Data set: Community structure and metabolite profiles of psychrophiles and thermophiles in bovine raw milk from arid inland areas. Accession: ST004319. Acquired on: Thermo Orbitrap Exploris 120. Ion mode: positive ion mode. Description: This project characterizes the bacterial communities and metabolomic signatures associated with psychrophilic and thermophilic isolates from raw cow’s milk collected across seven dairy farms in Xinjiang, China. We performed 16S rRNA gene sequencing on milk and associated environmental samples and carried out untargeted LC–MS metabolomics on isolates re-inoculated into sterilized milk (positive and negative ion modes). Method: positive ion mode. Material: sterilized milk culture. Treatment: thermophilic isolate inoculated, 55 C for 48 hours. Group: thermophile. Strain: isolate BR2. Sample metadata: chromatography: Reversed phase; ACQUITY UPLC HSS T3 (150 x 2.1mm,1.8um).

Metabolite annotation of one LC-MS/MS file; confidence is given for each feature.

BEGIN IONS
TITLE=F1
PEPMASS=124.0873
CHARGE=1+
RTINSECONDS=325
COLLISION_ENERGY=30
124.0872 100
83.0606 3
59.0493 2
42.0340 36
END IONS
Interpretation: C6H10N3+; most likely C6H9N3 as [M+H]+. No structure assigned.
Possible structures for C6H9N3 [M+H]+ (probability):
0.43 2,4,6-trimethyl-1,3,5-triazine, Cc1nc(C)nc(C)n1
0.10 3,3'-Iminobispropanenitrile, N#CCCNCCC#N
0.03 2,5-dimethylpyrimidin-4-amine, Cc1ncc(C)c(N)n1
0.44 not listed
Assigned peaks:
m/z 42.0340 C2H4N+ (loss of C4H6N2)
m/z 83.0606 C4H7N2+ (loss of C2H3N)
m/z 124.0872 precursor

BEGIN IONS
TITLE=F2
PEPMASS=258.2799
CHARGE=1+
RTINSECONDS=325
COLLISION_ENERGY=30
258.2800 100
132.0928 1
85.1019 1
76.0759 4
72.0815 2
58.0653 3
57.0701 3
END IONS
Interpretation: C16H36NO+; most likely C16H35NO as [M+H]+. No structure assigned.
Assigned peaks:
m/z 57.0701 C4H9+
m/z 58.0653 C3H8N+
m/z 72.0815 C4H10N+
m/z 76.0759 C3H10NO+
m/z 85.1019 C6H13+
m/z 258.2800 precursor

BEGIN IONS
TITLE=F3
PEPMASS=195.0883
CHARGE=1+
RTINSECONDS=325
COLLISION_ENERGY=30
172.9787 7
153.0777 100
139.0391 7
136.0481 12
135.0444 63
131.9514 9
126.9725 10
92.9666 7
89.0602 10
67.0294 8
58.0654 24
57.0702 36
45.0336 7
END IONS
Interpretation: Ion formula C8H11N4O2+; adduct and structure open.
Assigned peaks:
m/z 45.0336 C2H5O+
m/z 57.0702 C4H9+
m/z 58.0654 C3H8N+
m/z 67.0294 C3H3N2+
m/z 153.0777 C6H9N4O+ (loss of C2H2O)

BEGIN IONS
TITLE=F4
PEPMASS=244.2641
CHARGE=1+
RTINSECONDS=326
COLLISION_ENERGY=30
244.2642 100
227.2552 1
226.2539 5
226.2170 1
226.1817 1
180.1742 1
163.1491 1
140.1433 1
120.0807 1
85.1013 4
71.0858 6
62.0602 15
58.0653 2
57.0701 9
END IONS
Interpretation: Ion formula C15H34NO+; adduct and structure open.
Assigned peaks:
m/z 57.0701 C4H9+
m/z 58.0653 C3H8N+
m/z 62.0602 C2H8NO+
m/z 71.0858 C5H11+
m/z 85.1013 C6H13+
m/z 226.2539 C15H32N+ (loss of H2O)
m/z 244.2642 precursor

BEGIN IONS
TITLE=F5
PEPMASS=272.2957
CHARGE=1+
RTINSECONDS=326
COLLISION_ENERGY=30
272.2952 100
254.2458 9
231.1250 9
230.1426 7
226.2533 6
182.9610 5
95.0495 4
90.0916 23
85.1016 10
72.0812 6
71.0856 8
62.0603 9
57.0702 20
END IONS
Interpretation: C17H38NO+; most likely C17H37NO as [M+H]+. No structure assigned.
Possible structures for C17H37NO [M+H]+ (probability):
0.17 CCCCCCCCCCCCCC(C)NCCO (in silico)
0.83 not listed
Assigned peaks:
m/z 57.0702 C4H9+
m/z 62.0603 C2H8NO+
m/z 71.0856 C5H11+
m/z 72.0812 C4H10N+
m/z 85.1016 C6H13+
m/z 90.0916 C4H12NO+
m/z 226.2533 C15H32N+ (loss of C2H6O)
m/z 272.2952 precursor

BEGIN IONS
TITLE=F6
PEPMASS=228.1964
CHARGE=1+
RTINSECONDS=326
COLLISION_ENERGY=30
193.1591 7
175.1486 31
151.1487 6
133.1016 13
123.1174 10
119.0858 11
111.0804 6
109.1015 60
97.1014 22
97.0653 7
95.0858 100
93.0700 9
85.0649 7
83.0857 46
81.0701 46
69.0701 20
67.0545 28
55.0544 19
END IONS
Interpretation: Ion formula C13H26NO2+; adduct and structure open. Likely class: Fatty Acyls.
Assigned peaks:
m/z 55.0544 C4H7+
m/z 67.0545 C5H7+
m/z 69.0701 C5H9+
m/z 81.0701 C6H9+
m/z 83.0857 C6H11+
m/z 85.0649 C5H9O+
m/z 93.0700 C7H9+
m/z 95.0858 C7H11+
m/z 97.0653 C6H9O+
m/z 97.1014 C7H13+
m/z 109.1015 C8H13+
m/z 111.0804 C7H11O+
m/z 119.0858 C9H11+
m/z 123.1174 C9H15+
m/z 133.1016 C10H13+ (loss of C3H13NO2)
m/z 151.1487 C11H19+ (loss of C2H7NO2)
m/z 175.1486 C13H19+ (loss of 2 H2O + NH3)
m/z 193.1591 C13H21O+ (loss of H2O + NH3)

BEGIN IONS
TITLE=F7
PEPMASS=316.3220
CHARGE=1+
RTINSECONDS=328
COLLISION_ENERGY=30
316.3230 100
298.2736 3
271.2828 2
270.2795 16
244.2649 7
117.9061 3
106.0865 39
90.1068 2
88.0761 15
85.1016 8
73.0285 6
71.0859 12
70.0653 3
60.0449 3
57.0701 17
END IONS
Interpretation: Ion formula C19H42NO2+; adduct and structure open.
Assigned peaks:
m/z 57.0701 C4H9+
m/z 71.0859 C5H11+
m/z 73.0285 C3H5O2+
m/z 85.1016 C6H13+
m/z 244.2649 C15H34NO+ (loss of C4H8O)
m/z 270.2795 C17H36NO+ (loss of C2H6O)
m/z 316.3230 precursor

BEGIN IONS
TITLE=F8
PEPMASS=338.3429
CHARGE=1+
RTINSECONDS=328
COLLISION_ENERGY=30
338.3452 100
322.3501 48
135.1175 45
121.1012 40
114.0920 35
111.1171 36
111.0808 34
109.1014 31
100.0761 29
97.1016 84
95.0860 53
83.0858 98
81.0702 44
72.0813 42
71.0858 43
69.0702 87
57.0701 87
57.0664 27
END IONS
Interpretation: C22H43NO, [M+H]+: FA 22:1 amide or an isomer (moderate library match). Belongs to fatty acid amide.
Assigned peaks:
m/z 57.0701 C4H9+
m/z 69.0702 C5H9+
m/z 71.0858 C5H11+
m/z 81.0702 C6H9+
m/z 83.0858 C6H11+
m/z 95.0860 C7H11+
m/z 97.1016 C7H13+
m/z 100.0761 C5H10NO+
m/z 109.1014 C8H13+
m/z 111.0808 C7H11O+
m/z 111.1171 C8H15+
m/z 114.0920 C6H12NO+
m/z 121.1012 C9H13+
m/z 135.1175 C10H15+
m/z 338.3452 precursor
